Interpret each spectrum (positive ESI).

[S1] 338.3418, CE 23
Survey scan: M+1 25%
57.0699 (2, C4H9+), 81.0697 (2, C6H9+), 83.0855 (2, C6H11+), 95.0855 (1, C7H11+), 97.1011 (3, C7H13+), 111.1168 (2, C8H15+), 114.0913 (1, C6H12NO+), 128.1068 (2, C7H14NO+), 135.1168 (2, C10H15+), 149.1323 (1, C11H17+), 254.2471 (2, C16H32NO+), 303.3046 (11, C22H39+), 321.3150 (18, C22H41O+), 338.3416 (100, precursor)
Annotation: Composition C22H44NO+; not identified further. Likely class: Fatty Acyls. (p = 1.00). Elutes at 6.2 min.

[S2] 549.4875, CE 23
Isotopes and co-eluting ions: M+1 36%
71.0854 (2, C5H11+), 81.0698 (3, C6H9+), 83.0855 (2, C6H11+), 85.1012 (1, C6H13+), 95.0855 (3, C7H11+), 97.1011 (2, C7H13+), 109.1011 (2, C8H13+), 111.1166 (1, C8H15+), 121.1010 (1, C9H13+), 123.1168 (2, C9H15+), 219.2111 (1, C16H27+), 237.2207 (4, C16H29O+), 239.2374 (3, C16H31O+), 549.4874 (100, precursor)
Annotation: Composition C35H65O4+; not identified further. Likely class: Glycerolipids. (p = 1.00). Elutes at 6.3 min.

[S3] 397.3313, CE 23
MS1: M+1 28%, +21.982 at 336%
57.0699 (7, C4H9+), 69.0966 (1), 71.0855 (2, C5H11+), 81.0698 (8, C6H9+), 85.1012 (2, C6H13+), 95.0854 (3, C7H11+), 99.0804 (3, C6H11O+), 109.1010 (1, C8H13+), 127.1117 (12, C8H15O+), 137.1326 (2, C10H17+), 155.1433 (9, C10H19O+), 207.8795 (1), 397.3311 (100, precursor)
Annotation: Composition C24H45O4+; not identified further. (p = 0.99). Elutes at 6.3 min.

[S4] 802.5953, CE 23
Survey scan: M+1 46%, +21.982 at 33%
104.1069 (1), 105.9192 (1), 119.0518 (1), 184.0731 (100, C5H15NO4P+), 185.0771 (5), 252.7849 (1), 321.8321 (1), 339.2901 (1), 576.4821 (2), 577.4085 (1), 599.1620 (1), 715.4298 (1), 784.5845 (14, C44H83NO8P+), 802.5895 (25, precursor)
Annotation: Lipid PC 36:2;O (C44H84NO9P, [M+H]+); chains and positions are not fixed. (p = 0.91). Elutes at 6.3 min.

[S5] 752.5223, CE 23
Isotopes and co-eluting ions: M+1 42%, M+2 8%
89.0597 (2), 133.0858 (3), 177.1120 (1), 184.0732 (100, C5H15NO4P+), 185.0770 (1), 209.1173 (1), 277.2153 (2), 569.4494 (1), 665.4146 (2), 693.4412 (1), 735.4837 (2), 752.5148 (20, precursor)
Annotation: PC 34:5, C42H74NO8P, [M+H]+; phosphatidylcholine by its class-specific fragments. Only the total of carbons and double bonds is known. Elutes at 6.4 min.

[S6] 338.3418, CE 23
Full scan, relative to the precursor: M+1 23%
57.0698 (2, C4H9+), 83.0855 (2, C6H11+), 95.0855 (2, C7H11+), 97.1010 (2, C7H13+), 111.1168 (2, C8H15+), 114.0912 (1, C6H12NO+), 123.1167 (1, C9H15+), 128.1069 (2, C7H14NO+), 135.1171 (2, C10H15+), 149.1322 (1, C11H17+), 240.2316 (2, C15H30NO+), 303.3050 (8, C22H39+), 321.3152 (16, C22H41O+), 338.3417 (100, precursor)
Annotation: Likely formula C22H43NO ([M+H]+, ion C22H44NO+). Likely class: Fatty Acyls. (p = 0.99). Elutes at 6.4 min.

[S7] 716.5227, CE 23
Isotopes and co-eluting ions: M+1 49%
184.0733 (100, C5H15NO4P+), 657.3863 (1), 716.5228 (21, precursor)
Annotation: Likely formula C39H74NO8P ([M+H]+, ion C39H75NO8P+). Likely class: Glycerophospholipids. (p = 0.96). Elutes at 6.4 min.

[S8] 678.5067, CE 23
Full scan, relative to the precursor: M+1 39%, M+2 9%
87.8784 (1), 179.8608 (1), 184.0732 (100, C5H15NO4P+), 185.0769 (40), 186.0775 (32), 187.0810 (5), 191.1249 (1), 215.2185 (2), 227.8693 (2), 270.1493 (1), 352.9103 (1), 594.2101 (2), 653.8516 (1)
Annotation: Lipid: PC 28:0 (C36H72NO8P, [M+H]+). Elutes at 6.4 min.

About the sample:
Species: Homo sapiens
Acquired on: Thermo Orbitrap Exploris 240
Sample: material: cultured fibroblast cells; strain: HFF-hTERT fibroblasts; treatment: mock infection; time: 48 hours post infection; infection status: Uninfected
Project: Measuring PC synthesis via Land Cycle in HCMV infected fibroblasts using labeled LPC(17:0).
